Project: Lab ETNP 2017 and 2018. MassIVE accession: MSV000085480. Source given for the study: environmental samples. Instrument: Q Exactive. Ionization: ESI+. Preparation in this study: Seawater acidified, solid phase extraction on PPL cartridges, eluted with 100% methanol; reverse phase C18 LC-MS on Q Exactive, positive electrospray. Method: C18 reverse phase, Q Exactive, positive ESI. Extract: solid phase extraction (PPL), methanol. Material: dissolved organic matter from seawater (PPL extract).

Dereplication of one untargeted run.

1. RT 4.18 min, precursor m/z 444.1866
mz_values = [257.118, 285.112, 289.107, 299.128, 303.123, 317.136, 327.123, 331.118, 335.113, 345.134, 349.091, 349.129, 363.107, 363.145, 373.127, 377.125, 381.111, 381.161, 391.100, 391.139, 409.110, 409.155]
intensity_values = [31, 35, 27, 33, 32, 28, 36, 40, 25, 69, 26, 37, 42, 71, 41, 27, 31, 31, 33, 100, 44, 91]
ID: Likely formula C20H26O10 ([M+NH4]+, ion C20H30NO10+). Estimated probability 0.96.
Peak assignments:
m/z 391.139 C20H23O8+ (loss of 2 H2O + NH3)
m/z 373.127 C20H21O7+ (loss of H9NO3)
m/z 363.145 C19H23O7+ (loss of CH7NO3)
m/z 363.107 C18H19O8+ (loss of C2H11NO2)
m/z 349.129 C18H21O7+ (loss of C2H9NO3)
m/z 349.091 C17H17O8+ (loss of C3H13NO2)
m/z 345.134 C19H21O6+ (loss of CH9NO4)
m/z 335.113 C17H19O7+
m/z 331.118 C18H19O6+
m/z 327.123 C19H19O5+
m/z 303.123 C17H19O5+
m/z 299.128 C18H19O4+
m/z 285.112 C17H17O4+

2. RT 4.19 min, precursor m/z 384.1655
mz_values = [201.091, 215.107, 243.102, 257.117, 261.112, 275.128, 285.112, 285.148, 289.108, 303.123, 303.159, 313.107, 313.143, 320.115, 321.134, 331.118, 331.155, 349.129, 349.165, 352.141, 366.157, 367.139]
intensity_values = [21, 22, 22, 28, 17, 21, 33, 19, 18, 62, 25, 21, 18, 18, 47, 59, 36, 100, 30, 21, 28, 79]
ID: Likely formula C18H22O8 ([M+NH4]+, ion C18H26NO8+). Estimated probability 0.96.
Peak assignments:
m/z 367.139 C18H23O8+ (loss of NH3)
m/z 349.129 C18H21O7+ (loss of H2O + NH3)
m/z 331.118 C18H19O6+ (loss of 2 H2O + NH3)
m/z 321.134 C17H21O6+ (loss of CH5NO2)
m/z 313.107 C18H17O5+ (loss of H9NO3)
m/z 303.123 C17H19O5+ (loss of CH7NO3)
m/z 289.108 C16H17O5+ (loss of C2H9NO3)
m/z 285.112 C17H17O4+ (loss of CH9NO4)
m/z 275.128 C16H19O4+
m/z 261.112 C15H17O4+
m/z 257.117 C16H17O3+
m/z 243.102 C15H15O3+
m/z 215.107 C14H15O2+
m/z 201.091 C13H13O2+

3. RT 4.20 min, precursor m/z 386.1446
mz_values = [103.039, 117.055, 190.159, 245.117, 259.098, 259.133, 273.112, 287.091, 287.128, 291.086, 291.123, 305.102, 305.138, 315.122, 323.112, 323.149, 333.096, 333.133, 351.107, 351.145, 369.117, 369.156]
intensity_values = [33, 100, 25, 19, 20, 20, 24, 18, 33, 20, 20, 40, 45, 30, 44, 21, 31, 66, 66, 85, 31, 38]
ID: Ion formula C17H24NO9+; adduct and structure open. Estimated probability 0.99.
Peak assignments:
m/z 369.117 C17H21O9+ (loss of NH3)
m/z 351.107 C17H19O8+ (loss of H2O + NH3)
m/z 333.096 C17H17O7+ (loss of 2 H2O + NH3)
m/z 323.112 C16H19O7+ (loss of CH5NO2)
m/z 305.102 C16H17O6+ (loss of CH7NO3)
m/z 291.123 C16H19O5+ (loss of CH5NO4)
m/z 291.086 C15H15O6+ (loss of C2H9NO3)
m/z 287.091 C16H15O5+ (loss of CH9NO4)
m/z 273.112 C16H17O4+
m/z 259.133 C16H19O3+
m/z 259.098 C15H15O4+
m/z 245.117 C15H17O3+
m/z 190.159 C13H20N+
m/z 117.055 C5H9O3+
m/z 103.039 C4H7O3+

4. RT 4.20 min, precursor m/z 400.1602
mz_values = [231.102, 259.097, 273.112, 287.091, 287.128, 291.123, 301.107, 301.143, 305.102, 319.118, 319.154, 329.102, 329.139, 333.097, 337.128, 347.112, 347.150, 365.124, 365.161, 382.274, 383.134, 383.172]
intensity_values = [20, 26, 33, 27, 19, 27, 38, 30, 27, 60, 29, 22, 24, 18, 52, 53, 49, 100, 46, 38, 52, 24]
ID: Likely formula C18H22O9 ([M+NH4]+, ion C18H26NO9+). Estimated probability 0.97.
Peak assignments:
m/z 383.134 C18H23O9+ (loss of NH3)
m/z 365.124 C18H21O8+ (loss of H2O + NH3)
m/z 347.112 C18H19O7+ (loss of 2 H2O + NH3)
m/z 337.128 C17H21O7+ (loss of CH5NO2)
m/z 333.097 C17H17O7+ (loss of CH9NO2)
m/z 329.102 C18H17O6+ (loss of H9NO3)
m/z 319.118 C17H19O6+ (loss of CH7NO3)
m/z 305.102 C16H17O6+ (loss of C2H9NO3)
m/z 301.107 C17H17O5+ (loss of CH9NO4)
m/z 291.123 C16H19O5+
m/z 287.128 C17H19O4+
m/z 287.091 C16H15O5+
m/z 273.112 C16H17O4+
m/z 259.097 C15H15O4+
m/z 231.102 C14H15O3+

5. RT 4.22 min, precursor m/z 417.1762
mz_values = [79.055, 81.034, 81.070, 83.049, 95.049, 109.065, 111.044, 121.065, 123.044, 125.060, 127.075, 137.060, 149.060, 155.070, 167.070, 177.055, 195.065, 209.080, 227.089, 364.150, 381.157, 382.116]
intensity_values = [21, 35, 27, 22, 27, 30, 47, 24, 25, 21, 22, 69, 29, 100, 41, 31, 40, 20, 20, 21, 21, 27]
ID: Likely formula C19H28O10 ([M+H]+, ion C19H29O10+). Estimated probability 0.91.
Peak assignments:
m/z 209.080 C11H13O4+
m/z 195.065 C10H11O4+
m/z 177.055 C10H9O3+
m/z 167.070 C9H11O3+
m/z 155.070 C8H11O3+
m/z 149.060 C9H9O2+
m/z 137.060 C8H9O2+
m/z 127.075 C7H11O2+
m/z 125.060 C7H9O2+
m/z 123.044 C7H7O2+
m/z 121.065 C8H9O+
m/z 111.044 C6H7O2+
m/z 109.065 C7H9O+
m/z 95.049 C6H7O+
m/z 83.049 C5H7O+
m/z 81.070 C6H9+
m/z 81.034 C5H5O+
m/z 79.055 C6H7+

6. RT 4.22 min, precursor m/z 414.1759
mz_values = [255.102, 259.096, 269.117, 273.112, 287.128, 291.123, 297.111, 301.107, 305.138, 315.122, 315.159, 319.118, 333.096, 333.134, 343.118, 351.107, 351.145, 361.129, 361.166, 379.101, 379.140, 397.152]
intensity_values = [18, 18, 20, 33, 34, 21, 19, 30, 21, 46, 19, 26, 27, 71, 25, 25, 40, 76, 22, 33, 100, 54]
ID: Ion formula C19H28NO9+; adduct and structure open. Estimated probability 1.00.
Peak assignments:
m/z 379.140 C19H23O8+ (loss of H2O + NH3)
m/z 361.129 C19H21O7+ (loss of 2 H2O + NH3)
m/z 351.145 C18H23O7+ (loss of CH5NO2)
m/z 351.107 C17H19O8+ (loss of C2H9NO)
m/z 343.118 C19H19O6+ (loss of H9NO3)
m/z 333.134 C18H21O6+ (loss of CH7NO3)
m/z 333.096 C17H17O7+ (loss of C2H11NO2)
m/z 319.118 C17H19O6+ (loss of C2H9NO3)
m/z 315.122 C18H19O5+ (loss of CH9NO4)
m/z 305.138 C17H21O5+
m/z 301.107 C17H17O5+
m/z 297.111 C18H17O4+
m/z 291.123 C16H19O5+
m/z 287.128 C17H19O4+
m/z 273.112 C16H17O4+
m/z 269.117 C17H17O3+
m/z 255.102 C16H15O3+

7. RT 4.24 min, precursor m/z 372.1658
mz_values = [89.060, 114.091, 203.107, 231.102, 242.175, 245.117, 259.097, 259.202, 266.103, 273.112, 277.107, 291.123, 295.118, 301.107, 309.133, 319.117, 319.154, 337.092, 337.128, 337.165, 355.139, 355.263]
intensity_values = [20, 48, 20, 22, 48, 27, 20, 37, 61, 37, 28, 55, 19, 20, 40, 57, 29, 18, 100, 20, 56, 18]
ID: Ion formula C17H26NO8+; adduct and structure open. Estimated probability 1.00.
Peak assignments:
m/z 355.139 C17H23O8+ (loss of NH3)
m/z 337.128 C17H21O7+ (loss of H2O + NH3)
m/z 319.117 C17H19O6+ (loss of 2 H2O + NH3)
m/z 309.133 C16H21O6+ (loss of CH5NO2)
m/z 301.107 C17H17O5+ (loss of H9NO3)
m/z 295.118 C15H19O6+ (loss of C2H7NO2)
m/z 291.123 C16H19O5+ (loss of CH7NO3)
m/z 277.107 C15H17O5+ (loss of C2H9NO3)
m/z 273.112 C16H17O4+ (loss of CH9NO4)
m/z 266.103 C13H16NO5+
m/z 259.097 C15H15O4+
m/z 245.117 C15H17O3+
m/z 242.175 C13H24NO3+
m/z 231.102 C14H15O3+
m/z 203.107 C13H15O2+
m/z 89.060 C4H9O2+

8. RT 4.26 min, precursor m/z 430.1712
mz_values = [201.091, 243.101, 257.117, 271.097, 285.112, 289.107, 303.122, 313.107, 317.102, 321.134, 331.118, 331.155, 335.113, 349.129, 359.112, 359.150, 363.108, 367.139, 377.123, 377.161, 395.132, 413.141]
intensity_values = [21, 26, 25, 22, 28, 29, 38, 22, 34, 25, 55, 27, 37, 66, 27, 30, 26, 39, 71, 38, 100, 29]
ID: Likely formula C19H24O10 ([M+NH4]+, ion C19H28NO10+). Estimated probability 0.96.
Peak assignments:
m/z 395.132 C19H23O9+ (loss of H2O + NH3)
m/z 377.123 C19H21O8+ (loss of 2 H2O + NH3)
m/z 367.139 C18H23O8+ (loss of CH5NO2)
m/z 363.108 C18H19O8+ (loss of CH9NO2)
m/z 359.112 C19H19O7+ (loss of H9NO3)
m/z 349.129 C18H21O7+ (loss of CH7NO3)
m/z 335.113 C17H19O7+ (loss of C2H9NO3)
m/z 331.118 C18H19O6+ (loss of CH9NO4)
m/z 321.134 C17H21O6+
m/z 317.102 C17H17O6+
m/z 313.107 C18H17O5+
m/z 303.122 C17H19O5+
m/z 289.107 C16H17O5+
m/z 285.112 C17H17O4+
m/z 271.097 C16H15O4+
m/z 257.117 C16H17O3+
m/z 201.091 C13H13O2+
